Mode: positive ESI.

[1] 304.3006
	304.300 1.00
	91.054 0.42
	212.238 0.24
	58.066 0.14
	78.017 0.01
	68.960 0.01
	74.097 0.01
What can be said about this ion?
The ion is C21H38N+. RT 7.7 min.
Peaks: 58.066 C3H8N+; 91.054 C7H7+; 212.238 C14H30N+; 304.300 precursor

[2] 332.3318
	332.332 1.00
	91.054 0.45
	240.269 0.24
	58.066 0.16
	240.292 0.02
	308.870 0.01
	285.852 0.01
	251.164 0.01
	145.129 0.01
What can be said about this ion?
The ion is C23H42N+. RT 8.4 min.
Peaks: 58.066 C3H8N+; 91.054 C7H7+; 240.269 C16H34N+; 332.332 precursor

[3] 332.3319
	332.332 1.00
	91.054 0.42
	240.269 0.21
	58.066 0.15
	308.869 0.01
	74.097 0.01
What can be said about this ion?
The ion is C23H42N+. Class: Benzene and substituted derivatives. RT 8.5 min.
Peaks: 58.066 C3H8N+; 91.054 C7H7+; 240.269 C16H34N+; 332.332 precursor

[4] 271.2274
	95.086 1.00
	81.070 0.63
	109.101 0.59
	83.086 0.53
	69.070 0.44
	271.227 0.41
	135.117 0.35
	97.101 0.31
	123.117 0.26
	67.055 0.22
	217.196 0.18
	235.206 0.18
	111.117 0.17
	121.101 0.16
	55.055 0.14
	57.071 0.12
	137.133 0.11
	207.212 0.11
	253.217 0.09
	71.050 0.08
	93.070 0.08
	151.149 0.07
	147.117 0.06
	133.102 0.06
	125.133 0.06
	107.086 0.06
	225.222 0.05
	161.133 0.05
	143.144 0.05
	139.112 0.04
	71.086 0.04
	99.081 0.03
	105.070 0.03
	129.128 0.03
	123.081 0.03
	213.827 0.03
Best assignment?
Level 3: related to the [M+H]+ ion of 8-hydroxy-8-(3-octyloxiran-2-yl)octanoic acid, CCCCCCCCC1OC1C(O)CCCCCCC(=O)O, with -C2H4O (-44.0262 Da). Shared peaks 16, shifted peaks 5. So [M+H]+ of C16H30O3. The link is tentative. RT 9.0 min.
Peaks: 55.055 C4H7+; 57.071 C4H9+; 67.055 C5H7+; 69.070 C5H9+; 71.086 C5H11+; 81.070 C6H9+; 83.086 C6H11+; 93.070 C7H9+; 95.086 C7H11+; 97.101 C7H13+; 105.070 C8H9+; 107.086 C8H11+; 109.101 C8H13+; 111.117 C8H15+; 121.101 C9H13+; 123.117 C9H15+; 133.102 C10H13+; 135.117 C10H15+; 137.133 C10H17+; 217.196 C16H25+; 235.206 C16H27O+; 271.227 precursor

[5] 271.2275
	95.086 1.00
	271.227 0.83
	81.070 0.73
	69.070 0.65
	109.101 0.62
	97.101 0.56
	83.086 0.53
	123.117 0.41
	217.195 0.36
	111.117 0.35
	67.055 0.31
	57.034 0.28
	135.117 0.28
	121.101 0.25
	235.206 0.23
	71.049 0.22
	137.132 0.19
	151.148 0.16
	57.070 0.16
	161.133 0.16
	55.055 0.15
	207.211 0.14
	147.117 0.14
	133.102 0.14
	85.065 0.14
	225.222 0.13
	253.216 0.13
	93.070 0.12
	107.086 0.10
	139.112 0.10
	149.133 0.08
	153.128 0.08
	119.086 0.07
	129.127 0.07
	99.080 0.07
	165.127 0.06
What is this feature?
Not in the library, but it fragments like FA 18:2;O offset by -26.0157 = -C2H2. 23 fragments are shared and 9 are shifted. Likely C16H30O3, observed as [M+H]+. Probably C2H2 fewer; the site is not known. The scaffold is a hypothesis. RT 9.0 min.
Peaks: 55.055 C4H7+; 57.034 C3H5O+; 57.070 C4H9+; 67.055 C5H7+; 69.070 C5H9+; 71.049 C4H7O+; 81.070 C6H9+; 83.086 C6H11+; 85.065 C5H9O+; 93.070 C7H9+; 95.086 C7H11+; 97.101 C7H13+; 99.080 C6H11O+; 107.086 C8H11+; 109.101 C8H13+; 111.117 C8H15+; 119.086 C9H11+; 121.101 C9H13+; 123.117 C9H15+; 133.102 C10H13+; 135.117 C10H15+; 137.132 C10H17+; 139.112 C9H15O+; 147.117 C11H15+; 149.133 C11H17+; 153.128 C10H17O+; 217.195 C16H25+; 235.206 C16H27O+; 253.216 C16H29O2+; 271.227 precursor

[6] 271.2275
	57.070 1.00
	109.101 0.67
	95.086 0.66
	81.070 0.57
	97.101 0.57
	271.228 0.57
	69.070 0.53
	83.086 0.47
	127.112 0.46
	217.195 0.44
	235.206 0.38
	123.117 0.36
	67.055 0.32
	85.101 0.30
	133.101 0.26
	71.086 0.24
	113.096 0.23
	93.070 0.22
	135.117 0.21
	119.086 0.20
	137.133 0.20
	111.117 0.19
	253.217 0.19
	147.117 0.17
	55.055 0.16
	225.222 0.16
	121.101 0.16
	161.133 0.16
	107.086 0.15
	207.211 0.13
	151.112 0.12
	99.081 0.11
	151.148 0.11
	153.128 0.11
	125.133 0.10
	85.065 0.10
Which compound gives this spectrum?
Level 3: related to the [M+H-H2O]+ ion of 9,10-Dihydroxystearic acid, CCCCCCCCC(O)C(O)CCCCCCCC(=O)O, with -C2H4 (-28.0313 Da). 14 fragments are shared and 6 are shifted. Ion formula C16H31O3+. Treat the relationship as a lead only. RT 9.2 min.
Peaks: 55.055 C4H7+; 57.070 C4H9+; 67.055 C5H7+; 69.070 C5H9+; 71.086 C5H11+; 81.070 C6H9+; 83.086 C6H11+; 85.101 C6H13+; 95.086 C7H11+; 97.101 C7H13+; 109.101 C8H13+; 111.117 C8H15+; 113.096 C7H13O+; 119.086 C9H11+; 123.117 C9H15+; 127.112 C8H15O+; 133.101 C10H13+; 147.117 C11H15+; 217.195 C16H25+; 225.222 C15H29O+; 235.206 C16H27O+; 271.228 precursor

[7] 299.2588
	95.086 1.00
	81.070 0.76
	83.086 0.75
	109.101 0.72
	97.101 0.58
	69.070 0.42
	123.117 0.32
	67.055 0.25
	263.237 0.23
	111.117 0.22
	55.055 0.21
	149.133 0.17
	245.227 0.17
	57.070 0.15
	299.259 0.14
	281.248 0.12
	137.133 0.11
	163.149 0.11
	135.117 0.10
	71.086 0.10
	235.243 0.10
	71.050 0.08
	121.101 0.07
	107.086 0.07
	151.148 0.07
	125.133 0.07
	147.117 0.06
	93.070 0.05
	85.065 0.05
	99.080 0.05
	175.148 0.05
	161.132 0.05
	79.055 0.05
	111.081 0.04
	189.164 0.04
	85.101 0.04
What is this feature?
The ion is C18H35O3+. RT 9.6 min.
Peaks: 55.055 C4H7+; 57.070 C4H9+; 67.055 C5H7+; 69.070 C5H9+; 71.050 C4H7O+; 71.086 C5H11+; 79.055 C6H7+; 81.070 C6H9+; 83.086 C6H11+; 85.065 C5H9O+; 93.070 C7H9+; 95.086 C7H11+; 97.101 C7H13+; 99.080 C6H11O+; 107.086 C8H11+; 109.101 C8H13+; 111.081 C7H11O+; 111.117 C8H15+; 121.101 C9H13+; 123.117 C9H15+; 125.133 C9H17+; 135.117 C10H15+; 137.133 C10H17+; 147.117 C11H15+; 149.133 C11H17+; 151.148 C11H19+; 161.132 C12H17+; 163.149 C12H19+; 235.243 C17H31+; 245.227 C18H29+; 263.237 C18H31O+; 281.248 C18H33O2+; 299.259 precursor

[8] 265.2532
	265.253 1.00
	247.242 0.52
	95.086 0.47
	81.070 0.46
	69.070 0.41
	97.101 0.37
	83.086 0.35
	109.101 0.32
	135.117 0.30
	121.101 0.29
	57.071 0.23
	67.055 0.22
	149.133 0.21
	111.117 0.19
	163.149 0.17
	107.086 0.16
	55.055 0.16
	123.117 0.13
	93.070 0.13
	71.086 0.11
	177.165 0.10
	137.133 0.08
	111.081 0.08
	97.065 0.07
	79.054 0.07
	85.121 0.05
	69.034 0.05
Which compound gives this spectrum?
Ion C18H33O+, likely [M+H-H2O]+ of C18H34O2; structure open. Class: Fatty Acyls. RT 9.6 min.
Peaks: 55.055 C4H7+; 57.071 C4H9+; 67.055 C5H7+; 69.034 C4H5O+; 69.070 C5H9+; 71.086 C5H11+; 79.054 C6H7+; 81.070 C6H9+; 83.086 C6H11+; 93.070 C7H9+; 95.086 C7H11+; 97.065 C6H9O+; 97.101 C7H13+; 107.086 C8H11+; 109.101 C8H13+; 111.081 C7H11O+; 111.117 C8H15+; 121.101 C9H13+; 123.117 C9H15+; 135.117 C10H15+; 137.133 C10H17+; 149.133 C11H17+; 163.149 C12H19+; 247.242 C18H31+; 265.253 precursor

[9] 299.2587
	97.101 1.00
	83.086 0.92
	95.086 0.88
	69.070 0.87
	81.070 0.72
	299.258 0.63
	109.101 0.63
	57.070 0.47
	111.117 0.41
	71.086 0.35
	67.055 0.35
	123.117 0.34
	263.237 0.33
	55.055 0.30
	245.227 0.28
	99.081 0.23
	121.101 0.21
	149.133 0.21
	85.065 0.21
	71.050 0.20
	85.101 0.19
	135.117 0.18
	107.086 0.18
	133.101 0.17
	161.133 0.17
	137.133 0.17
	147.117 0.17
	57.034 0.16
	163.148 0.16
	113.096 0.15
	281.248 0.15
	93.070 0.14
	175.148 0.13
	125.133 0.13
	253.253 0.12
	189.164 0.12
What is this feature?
The ion is C18H35O3+. RT 9.6 min.
Peaks: 55.055 C4H7+; 57.034 C3H5O+; 57.070 C4H9+; 67.055 C5H7+; 69.070 C5H9+; 71.050 C4H7O+; 71.086 C5H11+; 81.070 C6H9+; 83.086 C6H11+; 85.065 C5H9O+; 85.101 C6H13+; 93.070 C7H9+; 95.086 C7H11+; 97.101 C7H13+; 99.081 C6H11O+; 107.086 C8H11+; 109.101 C8H13+; 111.117 C8H15+; 113.096 C7H13O+; 121.101 C9H13+; 123.117 C9H15+; 125.133 C9H17+; 133.101 C10H13+; 135.117 C10H15+; 137.133 C10H17+; 147.117 C11H15+; 149.133 C11H17+; 161.133 C12H17+; 163.148 C12H19+; 245.227 C18H29+; 253.253 C17H33O+; 263.237 C18H31O+; 281.248 C18H33O2+; 299.258 precursor

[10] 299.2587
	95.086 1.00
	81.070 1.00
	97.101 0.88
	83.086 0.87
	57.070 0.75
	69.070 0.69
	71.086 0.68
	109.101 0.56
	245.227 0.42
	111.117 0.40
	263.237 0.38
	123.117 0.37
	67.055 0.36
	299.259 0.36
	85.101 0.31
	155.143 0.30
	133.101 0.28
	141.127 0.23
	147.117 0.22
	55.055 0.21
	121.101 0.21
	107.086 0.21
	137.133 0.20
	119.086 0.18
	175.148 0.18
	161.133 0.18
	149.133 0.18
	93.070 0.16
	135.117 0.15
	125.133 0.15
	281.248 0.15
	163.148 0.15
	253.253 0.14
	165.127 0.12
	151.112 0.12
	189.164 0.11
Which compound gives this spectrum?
Ion C18H35O3+, likely [M+H]+ of C18H34O3; structure open. RT 9.7 min.
Peaks: 55.055 C4H7+; 57.070 C4H9+; 67.055 C5H7+; 69.070 C5H9+; 71.086 C5H11+; 81.070 C6H9+; 83.086 C6H11+; 85.101 C6H13+; 93.070 C7H9+; 95.086 C7H11+; 97.101 C7H13+; 107.086 C8H11+; 109.101 C8H13+; 111.117 C8H15+; 119.086 C9H11+; 121.101 C9H13+; 123.117 C9H15+; 125.133 C9H17+; 133.101 C10H13+; 135.117 C10H15+; 137.133 C10H17+; 141.127 C9H17O+; 147.117 C11H15+; 149.133 C11H17+; 151.112 C10H15O+; 155.143 C10H19O+; 161.133 C12H17+; 163.148 C12H19+; 245.227 C18H29+; 253.253 C17H33O+; 263.237 C18H31O+; 281.248 C18H33O2+; 299.259 precursor
Possible structures for C18H34O3 [M+H]+ (probability): FA 18:1+1O, CCCCCCCCC1OC1CCCCCCCC(=O)O 0.31; 10-Oxooctadecanoic acid, CCCCCCCCC(=O)CCCCCCCCC(=O)O 0.05; 12-Oxooctadecanoic acid, CCCCCCC(=O)CCCCCCCCCCC(=O)O 0.04; other 0.60

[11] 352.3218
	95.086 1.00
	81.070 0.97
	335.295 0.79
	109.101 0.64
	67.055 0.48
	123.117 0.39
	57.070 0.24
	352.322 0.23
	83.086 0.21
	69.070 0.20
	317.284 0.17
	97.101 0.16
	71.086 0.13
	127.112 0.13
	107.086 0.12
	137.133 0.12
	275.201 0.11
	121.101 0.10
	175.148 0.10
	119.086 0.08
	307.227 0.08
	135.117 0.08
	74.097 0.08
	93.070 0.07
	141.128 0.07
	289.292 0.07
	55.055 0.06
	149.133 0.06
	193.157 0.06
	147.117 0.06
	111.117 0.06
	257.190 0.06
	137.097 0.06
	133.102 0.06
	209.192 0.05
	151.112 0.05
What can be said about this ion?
The ion is C22H42NO2+. Class: Fatty Acyls. RT 9.8 min.
Peaks: 55.055 C4H7+; 57.070 C4H9+; 67.055 C5H7+; 69.070 C5H9+; 71.086 C5H11+; 81.070 C6H9+; 83.086 C6H11+; 93.070 C7H9+; 95.086 C7H11+; 97.101 C7H13+; 107.086 C8H11+; 109.101 C8H13+; 111.117 C8H15+; 119.086 C9H11+; 121.101 C9H13+; 123.117 C9H15+; 127.112 C8H15O+; 133.102 C10H13+; 135.117 C10H15+; 137.097 C9H13O+; 137.133 C10H17+; 141.128 C9H17O+; 147.117 C11H15+; 149.133 C11H17+; 151.112 C10H15O+; 175.148 C13H19+; 317.284 C22H37O+; 335.295 C22H39O2+; 352.322 precursor

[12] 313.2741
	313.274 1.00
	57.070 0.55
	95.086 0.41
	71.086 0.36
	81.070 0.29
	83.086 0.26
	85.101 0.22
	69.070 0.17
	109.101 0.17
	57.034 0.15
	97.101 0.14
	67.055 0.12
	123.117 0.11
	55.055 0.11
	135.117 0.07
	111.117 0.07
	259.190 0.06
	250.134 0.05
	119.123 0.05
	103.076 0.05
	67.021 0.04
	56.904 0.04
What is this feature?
The ion is C19H37O3+. Class: Glycerolipids. RT 9.9 min.
Peaks: 55.055 C4H7+; 57.034 C3H5O+; 57.070 C4H9+; 67.055 C5H7+; 69.070 C5H9+; 71.086 C5H11+; 81.070 C6H9+; 83.086 C6H11+; 85.101 C6H13+; 95.086 C7H11+; 97.101 C7H13+; 103.076 C5H11O2+; 109.101 C8H13+; 111.117 C8H15+; 123.117 C9H15+; 135.117 C10H15+; 313.274 precursor

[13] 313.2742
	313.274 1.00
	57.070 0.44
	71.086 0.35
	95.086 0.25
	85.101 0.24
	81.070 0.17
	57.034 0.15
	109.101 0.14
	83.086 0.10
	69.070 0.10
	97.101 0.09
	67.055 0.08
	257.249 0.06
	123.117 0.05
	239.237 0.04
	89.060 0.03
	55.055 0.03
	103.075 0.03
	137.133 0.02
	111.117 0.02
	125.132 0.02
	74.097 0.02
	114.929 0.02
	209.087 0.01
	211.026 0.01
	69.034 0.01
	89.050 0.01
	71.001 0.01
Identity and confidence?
The ion is C19H37O3+. Class: Glycerolipids. RT 10.0 min.
Peaks: 55.055 C4H7+; 57.034 C3H5O+; 57.070 C4H9+; 67.055 C5H7+; 69.070 C5H9+; 71.086 C5H11+; 81.070 C6H9+; 83.086 C6H11+; 85.101 C6H13+; 95.086 C7H11+; 97.101 C7H13+; 103.075 C5H11O2+; 109.101 C8H13+; 111.117 C8H15+; 123.117 C9H15+; 137.133 C10H17+; 239.237 C16H31O+; 257.249 C16H33O2+; 313.274 precursor

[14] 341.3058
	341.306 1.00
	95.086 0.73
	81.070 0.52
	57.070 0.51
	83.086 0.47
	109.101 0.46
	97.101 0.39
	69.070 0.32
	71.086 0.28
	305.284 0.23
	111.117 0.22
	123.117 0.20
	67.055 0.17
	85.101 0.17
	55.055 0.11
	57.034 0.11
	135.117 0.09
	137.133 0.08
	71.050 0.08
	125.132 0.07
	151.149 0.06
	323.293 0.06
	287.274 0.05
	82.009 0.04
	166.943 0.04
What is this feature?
Level 3: related to MG 18:0, with -H2O (-18.0106 Da). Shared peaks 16, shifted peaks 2. That gives C21H41O3+. Most simply water lost: an anhydro form, or an in-source dehydration ion of the same compound, position undetermined. The scaffold is a hypothesis. RT 10.1 min.
Peaks: 55.055 C4H7+; 57.034 C3H5O+; 57.070 C4H9+; 67.055 C5H7+; 69.070 C5H9+; 71.050 C4H7O+; 71.086 C5H11+; 81.070 C6H9+; 83.086 C6H11+; 85.101 C6H13+; 95.086 C7H11+; 97.101 C7H13+; 109.101 C8H13+; 111.117 C8H15+; 123.117 C9H15+; 135.117 C10H15+; 137.133 C10H17+; 341.306 precursor

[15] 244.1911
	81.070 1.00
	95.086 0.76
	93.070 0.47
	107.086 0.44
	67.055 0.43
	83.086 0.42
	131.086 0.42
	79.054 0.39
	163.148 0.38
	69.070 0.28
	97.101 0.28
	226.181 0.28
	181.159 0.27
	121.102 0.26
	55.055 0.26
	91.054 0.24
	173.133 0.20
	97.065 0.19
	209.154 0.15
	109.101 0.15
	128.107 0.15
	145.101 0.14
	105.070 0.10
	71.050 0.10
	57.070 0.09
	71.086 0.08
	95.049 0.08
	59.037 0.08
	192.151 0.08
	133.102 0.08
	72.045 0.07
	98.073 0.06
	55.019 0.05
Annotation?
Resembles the [M+H]+ spectrum of Brassylic acid (O=C(O)CCCCCCCCCCCC(=O)O, m/z 245.1747); the precursor differs by +HN -O. (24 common, 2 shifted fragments) That gives C13H25NO3 ([M+H]+). Suggests O replaced by NH (such as acid to amide). The link is tentative. RT 10.2 min.
Peaks: 55.019 C3H3O+; 55.055 C4H7+; 57.070 C4H9+; 67.055 C5H7+; 69.070 C5H9+; 71.050 C4H7O+; 71.086 C5H11+; 79.054 C6H7+; 81.070 C6H9+; 83.086 C6H11+; 91.054 C7H7+; 93.070 C7H9+; 95.086 C7H11+; 97.065 C6H9O+; 97.101 C7H13+; 105.070 C8H9+; 107.086 C8H11+; 109.101 C8H13+; 121.102 C9H13+; 128.107 C7H14NO+; 131.086 C10H11+; 163.148 C12H19+; 173.133 C13H17+; 181.159 C12H21O+; 209.154 C13H21O2+; 226.181 C13H24NO2+

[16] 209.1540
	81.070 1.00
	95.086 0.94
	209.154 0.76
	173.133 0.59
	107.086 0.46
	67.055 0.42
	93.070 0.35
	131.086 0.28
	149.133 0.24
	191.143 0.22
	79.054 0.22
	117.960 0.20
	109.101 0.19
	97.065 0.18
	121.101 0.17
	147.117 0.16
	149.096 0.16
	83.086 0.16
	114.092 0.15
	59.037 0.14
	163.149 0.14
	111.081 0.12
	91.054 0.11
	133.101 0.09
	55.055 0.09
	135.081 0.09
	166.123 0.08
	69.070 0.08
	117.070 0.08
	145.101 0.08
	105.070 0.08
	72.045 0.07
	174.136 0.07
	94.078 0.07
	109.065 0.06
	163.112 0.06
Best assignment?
The ion is C13H21O2+. RT 10.2 min.
Peaks: 55.055 C4H7+; 67.055 C5H7+; 69.070 C5H9+; 79.054 C6H7+; 81.070 C6H9+; 83.086 C6H11+; 91.054 C7H7+; 93.070 C7H9+; 95.086 C7H11+; 97.065 C6H9O+; 105.070 C8H9+; 107.086 C8H11+; 109.065 C7H9O+; 109.101 C8H13+; 111.081 C7H11O+; 121.101 C9H13+; 131.086 C10H11+; 133.101 C10H13+; 135.081 C9H11O+; 145.101 C11H13+; 147.117 C11H15+; 149.096 C10H13O+; 149.133 C11H17+; 163.112 C11H15O+; 163.149 C12H19+; 173.133 C13H17+; 191.143 C13H19O+; 209.154 precursor

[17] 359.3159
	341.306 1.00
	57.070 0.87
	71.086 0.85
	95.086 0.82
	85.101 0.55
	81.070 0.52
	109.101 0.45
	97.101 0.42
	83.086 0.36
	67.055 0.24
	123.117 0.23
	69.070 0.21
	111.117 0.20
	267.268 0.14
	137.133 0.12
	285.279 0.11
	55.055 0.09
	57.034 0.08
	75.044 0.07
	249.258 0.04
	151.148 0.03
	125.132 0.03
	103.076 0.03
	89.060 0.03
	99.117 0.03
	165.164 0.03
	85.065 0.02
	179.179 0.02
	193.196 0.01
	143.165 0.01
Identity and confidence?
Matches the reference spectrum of MG 18:0: C21H42O4, ion [M+H]+. The spectrum gives chain length, not branching or attachment site. RT 10.3 min.
Peaks: 55.055 C4H7+; 57.034 C3H5O+; 57.070 C4H9+; 67.055 C5H7+; 69.070 C5H9+; 71.086 C5H11+; 75.044 C3H7O2+; 81.070 C6H9+; 83.086 C6H11+; 85.065 C5H9O+; 85.101 C6H13+; 95.086 C7H11+; 97.101 C7H13+; 99.117 C7H15+; 103.076 C5H11O2+; 109.101 C8H13+; 111.117 C8H15+; 123.117 C9H15+; 125.132 C9H17+; 137.133 C10H17+; 151.148 C11H19+; 165.164 C12H21+; 179.179 C13H23+; 249.258 C18H33+; 267.268 C18H35O+; 285.279 C18H37O2+; 341.306 C21H41O3+

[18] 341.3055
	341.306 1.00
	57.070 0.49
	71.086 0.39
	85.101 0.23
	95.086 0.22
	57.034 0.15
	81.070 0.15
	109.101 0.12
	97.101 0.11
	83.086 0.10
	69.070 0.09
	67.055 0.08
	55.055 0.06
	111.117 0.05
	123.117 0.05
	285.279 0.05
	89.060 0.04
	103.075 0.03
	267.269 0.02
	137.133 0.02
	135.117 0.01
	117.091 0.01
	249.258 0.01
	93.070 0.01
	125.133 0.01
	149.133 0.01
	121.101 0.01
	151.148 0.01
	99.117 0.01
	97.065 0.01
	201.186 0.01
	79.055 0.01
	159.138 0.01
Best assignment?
The ion is C21H41O3+. Class: Glycerolipids. RT 10.3 min.
Peaks: 55.055 C4H7+; 57.034 C3H5O+; 57.070 C4H9+; 67.055 C5H7+; 69.070 C5H9+; 71.086 C5H11+; 81.070 C6H9+; 83.086 C6H11+; 85.101 C6H13+; 95.086 C7H11+; 97.101 C7H13+; 103.075 C5H11O2+; 109.101 C8H13+; 111.117 C8H15+; 123.117 C9H15+; 267.269 C18H35O+; 285.279 C18H37O2+; 341.306 precursor

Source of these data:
Source: Mus musculus
Acquired on: Q Exactive
Preparation in this study: Microflow LC on a Q Exactive.
Study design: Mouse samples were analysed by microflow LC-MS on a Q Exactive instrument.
Method: microflow LC, Q Exactive
Dataset: 07192021 samples QE data
Tags: mouse
Accession: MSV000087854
